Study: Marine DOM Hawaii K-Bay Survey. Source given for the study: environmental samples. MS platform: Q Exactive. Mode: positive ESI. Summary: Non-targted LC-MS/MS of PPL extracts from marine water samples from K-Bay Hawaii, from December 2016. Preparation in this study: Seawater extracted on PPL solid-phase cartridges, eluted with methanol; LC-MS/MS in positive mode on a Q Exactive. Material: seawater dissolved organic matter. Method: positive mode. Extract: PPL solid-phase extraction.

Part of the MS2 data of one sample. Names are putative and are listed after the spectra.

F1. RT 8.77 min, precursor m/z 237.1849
strong (>30%): 192.0544 177.0728 151.1118 [C10H15O+ (C5H10O lost)] 133.1012 [C10H13+] 127.1118 [C8H15O+] 121.1013 [C9H13+] 105.0337 [C7H5O+] 81.0701 [C6H9+]
medium (5-30%): 237.1837 [C15H25O2+ (precursor)] 219.1379 210.0651 191.0884 163.0752 163.0577 159.1174 [C12H15+ (C3H10O2 lost)] 155.1069 [C9H15O2+ (C6H10 lost)] 145.1013 109.1012 [C8H13+] 109.0649 [C7H9O+] 107.0855 [C8H11+] 105.0698 [C8H9+] 95.0855 [C7H11+]
F2. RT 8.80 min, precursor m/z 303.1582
strong (>30%): 303.1576 [C18H23O4+ (precursor)] 245.1173 [C15H17O3+ (C3H6O lost)]
medium (5-30%): 286.2525 285.1840 263.1438 261.1480 [C16H21O3+ (C2H2O lost)] 246.1198 243.1378 [C16H19O2+ (C2H4O2 lost)] 227.1073 [C15H15O2+ (C3H8O2 lost)] 203.1068 [C13H15O2+] 202.0983 [C13H14O2+•] 201.0902 [C13H13O2+] 197.1324 [C15H17+] 187.0752 [C12H11O2+] 161.0961 [C11H13O+] 161.0596 [C10H9O2+] 151.0756 [C9H11O2+] 133.1014 [C10H13+] 113.0600 [C6H9O2+] 109.1009 [C8H13+] 107.0853 [C8H11+] 83.0857 [C6H11+]
F3. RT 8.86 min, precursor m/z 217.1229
strong (>30%): 217.1228 [C14H17O2+ (precursor)]
medium (5-30%): 199.1117 [C14H15O+ (H2O lost)] 97.1013 [C7H13+] 77.0059
weak (<5%): 200.1151 198.9707 189.0906 [C12H13O2+ (C2H4 lost)] 175.1118 [C12H15O+ (C2H2O lost)] 175.0750 [C11H11O2+ (C3H6 lost)] 171.1172 [C13H15+ (CH2O2 lost)] 157.1018 [C12H13+ (C2H4O2 lost)] 143.0855 [C11H11+ (C3H6O2 lost)] 119.0853 [C9H11+ (C5H6O2 lost)] 119.0528 111.1167 105.0369 91.0213 85.1014 [C6H13+] 83.0856 [C6H11+] 83.0131 [C4H3O2+] 81.0700 [C6H9+] 80.9480
F4. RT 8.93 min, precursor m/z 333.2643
strong (>30%): 280.2344 279.2313 [C18H31O2+ (3 H2O lost)] 135.1166 [C10H15+] 121.1012 [C9H13+] 113.0963 [C7H13O+] 109.1013 [C8H13+] 107.0857 [C8H11+] 95.0856 [C7H11+] 81.0701 [C6H9+]
medium (5-30%): 315.1959 149.0959 [C10H13O+] 147.1170 [C11H15+] 139.1117 [C9H15O+] 133.1014 [C10H13+] 131.0855 [C10H11+] 127.1117 [C8H15O+] 123.1170 [C9H15+] 119.0856 [C9H11+] 105.0700 [C8H9+] 93.0699 [C7H9+] 91.0544 [C7H7+] 85.1013 [C6H13+]
F5. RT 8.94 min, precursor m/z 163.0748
strong (>30%): 105.0335 [C7H5O+ (C3H6O lost)]
medium (5-30%): 163.0755 [C10H11O2+ (precursor)] 139.9820 130.0098 106.0369 100.0243
weak (<5%): 95.0491
F6. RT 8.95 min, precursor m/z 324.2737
strong (>30%): 307.2475 [C16H35O5+ (NH3 lost)] 173.1537 [C10H21O2+] 117.0911 [C6H13O2+] 115.1118 [C7H15O+]
medium (5-30%): 308.2508 175.1329 [C9H19O3+] 174.1572 116.1152 101.0962 [C6H13O+] 97.1013 [C7H13+]
weak (<5%): 307.0485 283.1343 269.0330 231.1954 [C13H27O3+ (C3H11NO2 lost)] 225.0435 193.1434 118.0945 99.0807
F7. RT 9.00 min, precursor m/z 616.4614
strong (>30%): 175.1329 [C9H19O3+] 117.0910 [C6H13O2+]
medium (5-30%): 447.3459 233.1748 [C12H25O4+] 118.0942 115.0755 [C6H11O2+] 99.0804 [C6H11O+]
weak (<5%): 291.2162 [C15H31O5+] 234.1779 176.1360 101.0961
F8. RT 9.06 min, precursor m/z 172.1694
strong (>30%): 172.1696 [C10H22NO+ (precursor)]
medium (5-30%): 150.0142 102.0914 [C5H12NO+ (C5H10 lost)] 88.0758 [C4H10NO+ (C6H12 lost)]
weak (<5%): 148.9769 140.0482 132.0034 130.9664 130.1222 130.0612 122.0192 116.1069 [C6H14NO+ (C4H8 lost)] 109.1012 [C8H13+ (C2H9NO lost)] 103.0947 100.1120 [C6H14N+ (C4H8O lost)] 100.0758 [C5H10NO+ (C5H12 lost)] 99.0033 95.0856 [C7H11+ (C3H11NO lost)] 89.0790 86.0602 85.1013 [C6H13+ (C4H9NO lost)] 81.0701
F9. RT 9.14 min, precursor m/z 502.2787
strong (>30%): 484.2712 [C28H38NO6+ (H2O lost)] 178.0145
medium (5-30%): 502.2798 [C28H40NO7+ (precursor)] 485.2731 438.2658 [C27H36NO4+ (CH2O2 + H2O lost)] 160.0040 121.1013 [C9H13+]
weak (<5%): 466.2632 133.1016 119.0856 95.0856 91.0542
F10. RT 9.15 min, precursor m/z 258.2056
strong (>30%): 226.1803 [C13H24NO2+ (CH4O lost)]
medium (5-30%): 227.1837 181.1586 [C12H21O+ (C2H7NO2 lost)] 180.1746 [C12H22N+ (C2H6O3 lost)] 173.1325 [C13H17+ (CH11NO3 lost)] 163.1482 [C12H19+ (C2H9NO3 lost)] 121.1012 [C9H13+] 107.0855 [C8H11+] 97.1012 [C7H13+] 95.0855 [C7H11+] 83.0857 [C6H11+] 81.0700 [C6H9+]
weak (<5%): 223.1693 208.1694 [C13H22NO+ (CH6O2 lost)] 198.1851 [C12H24NO+ (C2H4O2 lost)] 181.1777 164.1516 131.0855 111.0804 109.1012 97.0648 93.0699 [C7H9+]
F11. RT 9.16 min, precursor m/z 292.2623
strong (>30%): 292.2640 [C19H34NO+ (precursor)] 248.2089 247.2055 [C17H27O+ (C2H7N lost)] 163.1118 [C11H15O+]
medium (5-30%): 275.2010 274.2537 [C19H32N+ (H2O lost)] 191.1428 [C13H19O+] 177.1277 [C12H17O+] 164.1151 149.0960 [C10H13O+] 135.1170 [C10H15+] 135.0805 [C9H11O+] 109.1012 [C8H13+] 98.9841 95.0856 [C7H11+] 83.0858 [C6H11+]
weak (<5%): 275.1645 237.1127 121.1013 [C9H13+] 119.0858 [C9H11+] 107.0857 [C8H11+] 81.0702 [C6H9+]
F12. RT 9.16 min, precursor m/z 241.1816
strong (>30%): 223.1695 [C14H23O2+ (H2O lost)] 209.0599 187.1484 [C14H19+ (3 H2O lost)] 147.1167 [C11H15+ (C3H10O3 lost)] 121.1012 [C9H13+] 109.1013 [C8H13+] 107.0854 [C8H11+] 95.0856 [C7H11+] 81.0701 [C6H9+]
medium (5-30%): 224.1728 210.0623 205.1585 [C14H21O+ (2 H2O lost)] 191.1792 163.1480 [C12H19+ (C2H6O3 lost)] 145.1013 [C11H13+ (C3H12O3 lost)] 135.1168 [C10H15+] 131.0858 [C10H11+] 123.1166 [C9H15+] 97.1012 [C7H13+] 97.0646 [C6H9O+] 93.0697 [C7H9+] 83.0858 [C6H11+]
F13. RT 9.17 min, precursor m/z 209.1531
strong (>30%): 209.1536 [C13H21O2+ (precursor)]
medium (5-30%): 168.0765 153.0911 [C9H13O2+ (C4H8 lost)] 150.0660 107.0856 [C8H11+] 84.9598
weak (<5%): 192.1018 151.0393 143.9968 135.1168 [C10H15+ (C3H6O2 lost)] 135.0804 [C9H11O+ (C4H10O lost)] 133.1007 [C10H13+ (C3H8O2 lost)] 125.0963 [C8H13O+ (C5H8O lost)] 121.1010 [C9H13+ (C4H8O2 lost)] 111.0804 [C7H11O+ (C6H10O lost)] 109.1012 [C8H13+] 102.9702 95.0856 [C7H11+] 93.0699 [C7H9+] 85.1013 [C6H13+] 85.0649 [C5H9O+] 81.0701 [C6H9+]
F14. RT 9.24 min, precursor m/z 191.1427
strong (>30%): 191.1431 [C13H19O+ (precursor)]
medium (5-30%): 173.0961 145.1015 [C11H13+ (C2H6O lost)] 133.0648 [C9H9O+ (C4H10 lost)] 128.0192 121.0650 [C8H9O+ (C5H10 lost)] 119.0492 [C8H7O+ (C5H12 lost)] 81.0701 [C6H9+]
weak (<5%): 173.1329 [C13H17+ (H2O lost)] 167.9774 165.0631 149.0961 [C10H13O+ (C3H6 lost)] 139.9823 135.1165 [C10H15+ (C3H4O lost)] 135.0800 [C9H11O+ (C4H8 lost)] 133.1010 [C10H13+ (C3H6O lost)] 131.0856 [C10H11+ (C3H8O lost)] 121.1012 [C9H13+ (C4H6O lost)] 107.0854 [C8H11+ (C5H8O lost)] 105.0700 [C8H9+ (C5H10O lost)] 95.0857 [C7H11+ (C6H8O lost)] 93.0699 [C7H9+ (C6H10O lost)]
F15. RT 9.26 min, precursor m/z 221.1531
strong (>30%): 95.0492 [C6H7O+]
medium (5-30%): 221.1538 [C14H21O2+ (precursor)] 203.1435 [C14H19O+ (H2O lost)] 185.1322 [C14H17+ (2 H2O lost)] 178.1230 163.1116 [C11H15O+ (C3H6O lost)] 163.0758 [C10H11O2+ (C4H10 lost)] 163.0391 161.1326 [C12H17+ (C2H4O2 lost)] 161.0956 [C11H13O+ (C3H8O lost)] 145.1012 [C11H13+ (C3H8O2 lost)] 133.1010 [C10H13+ (C4H8O2 lost)] 121.1013 [C9H13+] 119.0855 [C9H11+] 119.0492 [C8H7O+] 109.1012 [C8H13+] 107.0855 [C8H11+] 96.0524 91.0541 [C7H7+] 90.9767 81.0701 [C6H9+]
weak (<5%): 93.0699 [C7H9+]
F16. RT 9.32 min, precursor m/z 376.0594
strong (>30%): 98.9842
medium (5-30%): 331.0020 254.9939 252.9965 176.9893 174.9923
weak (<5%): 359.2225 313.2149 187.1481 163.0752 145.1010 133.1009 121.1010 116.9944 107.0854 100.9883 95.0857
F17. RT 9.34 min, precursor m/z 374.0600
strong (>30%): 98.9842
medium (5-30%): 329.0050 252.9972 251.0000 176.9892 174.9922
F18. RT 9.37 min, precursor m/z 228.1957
strong (>30%): 175.1482 [C13H19+ (2 H2O + NH3 lost)] 109.1012 [C8H13+] 95.0856 [C7H11+] 83.0857 [C6H11+] 81.0701 [C6H9+]
medium (5-30%): 228.1959 [C13H26NO2+ (precursor)] 211.1695 [C13H23O2+ (NH3 lost)] 193.1588 [C13H21O+ (H2O + NH3 lost)] 176.1516 151.1483 [C11H19+ (C2H7NO2 lost)] 147.1169 [C11H15+ (C2H11NO2 lost)] 137.0961 133.1012 [C10H13+ (C3H13NO2 lost)] 123.1168 [C9H15+] 119.0856 [C9H11+] 111.0804 [C7H11O+] 107.0857 [C8H11+] 105.0699 [C8H9+] 97.1012 [C7H13+] 97.0649 [C6H9O+] 96.0889 93.0700 [C7H9+]
F19. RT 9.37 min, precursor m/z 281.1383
strong (>30%): 163.0755 [C10H11O2+] 105.0336 [C7H5O+]
medium (5-30%): 164.0789 159.1018 [C8H15O3+] 123.0441 [C7H7O2+] 106.0369 101.0598 [C5H9O2+] 83.0493 [C5H7O+]
weak (<5%): 181.0863 164.9198 117.0547 95.0491
F20. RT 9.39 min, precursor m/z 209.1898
strong (>30%): 209.1901 [C14H25O+ (precursor)] 153.1274 [C10H17O+ (C4H8 lost)] 135.1168 [C10H15+ (C4H10O lost)] 125.0961 [C8H13O+ (C6H12 lost)] 95.0855 [C7H11+]
medium (5-30%): 191.1794 [C14H23+ (H2O lost)] 167.1431 [C11H19O+ (C3H6 lost)] 154.1308 121.1012 [C9H13+ (C5H12O lost)] 111.0804 [C7H11O+ (C7H14 lost)] 109.1012 [C8H13+] 107.0855 [C8H11+] 97.0648 [C6H9O+] 85.1013 [C6H13+] 83.0857 [C6H11+]
weak (<5%): 151.1482 [C11H19+ (C3H6O lost)] 139.1118 [C9H15O+ (C5H10 lost)] 136.1201 93.0700 [C7H9+] 85.0649 [C5H9O+] 83.0493 [C5H7O+] 81.0701 [C6H9+]

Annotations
F1 (237.1849): Likely formula C15H24O2 ([M+H]+, ion C15H25O2+).
F2 (303.1582): The ion is C18H23O4+.
F3 (217.1229): The ion is C14H17O2+.
F4 (333.2643): The ion is C18H37O5+. Class: Fatty Acyls.
F5 (163.0748): The ion is C10H11O2+.
Structure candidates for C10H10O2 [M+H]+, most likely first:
  48% Allyl benzoate, C=CCOC(=O)c1ccccc1
  17% Benzoylacetone, CC(=O)CC(=O)c1ccccc1
  35% not listed
F6 (324.2737): Likely formula C16H34O5 ([M+NH4]+, ion C16H38NO5+). Class: Organooxygen compounds.
Structure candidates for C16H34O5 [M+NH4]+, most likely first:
  45% CCCCOCC(C)OCC(C)OCC(C)OCC(C)O
  16% 3-[3-[3-(3-butoxypropoxy)propoxy]propoxy]propan-1-ol, CCCCOCCCOCCCOCCCOCCCO
  4% 2-[2-[2-(2-butoxypropoxy)propoxy]propoxy]propan-1-ol, CCCCOC(C)COC(C)COC(C)COC(C)CO
  35% not listed
F7 (616.4614): PPG (10), CC(O)COC(C)COC(C)COC(C)COC(C)COC(C)COC(C)COC(C)COC(C)COC(C)CO or a close isomer (C30H62O11, [M+NH4]+). Class: Organooxygen compounds.
Structure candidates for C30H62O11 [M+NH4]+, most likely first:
  47% PPG (10), CC(O)COC(C)COC(C)COC(C)COC(C)COC(C)COC(C)COC(C)COC(C)COC(C)CO
  10% CC(O)COC(C)COC(C)COC(C)COC(C)COCC(C)OCC(C)OCC(C)OCC(C)OCC(C)O
  43% not listed
F8 (172.1694): The ion is C10H22NO+.
F9 (502.2787): Tentative composition C28H40NO7+.
F10 (258.2056): Likely formula C14H27NO3 ([M+H]+, ion C14H28NO3+). Class: Fatty Acyls.
Structure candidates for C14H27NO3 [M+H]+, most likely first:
  9% COC(=O)CCCCCCCCCCCC(N)=O (in silico)
  3% 14-amino-14-oxotetradecanoic acid, NC(=O)CCCCCCCCCCCCC(=O)O (in silico)
  88% not listed
F11 (292.2623): The ion is C19H34NO+. Class: Benzene and substituted derivatives.
F12 (241.1816): The ion is C14H25O3+.
F13 (209.1531): The ion is C13H21O2+.
Structure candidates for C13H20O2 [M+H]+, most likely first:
  24% CC(=O)C=CC12OC1(C)CCCC2(C)C
  76% not listed
F14 (191.1427): The ion is C13H19O+.
F15 (221.1531): The ion is C14H21O2+.
F16 (376.0594): No confident match or formula.
F17 (374.0600): Unknown.
F18 (228.1957): The ion is C13H26NO2+. Class: Fatty Acyls.
F19 (281.1383): Likely formula C15H20O5 ([M+H]+, ion C15H21O5+). Class: Benzene and substituted derivatives.
F20 (209.1898): The ion is C14H25O+.
Structure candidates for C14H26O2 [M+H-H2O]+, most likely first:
  30% 2,4,7,9-Tetramethyl-5-decyne-4,7-diol, CC(C)CC(C)(O)C#CC(C)(O)CC(C)C
  70% not listed
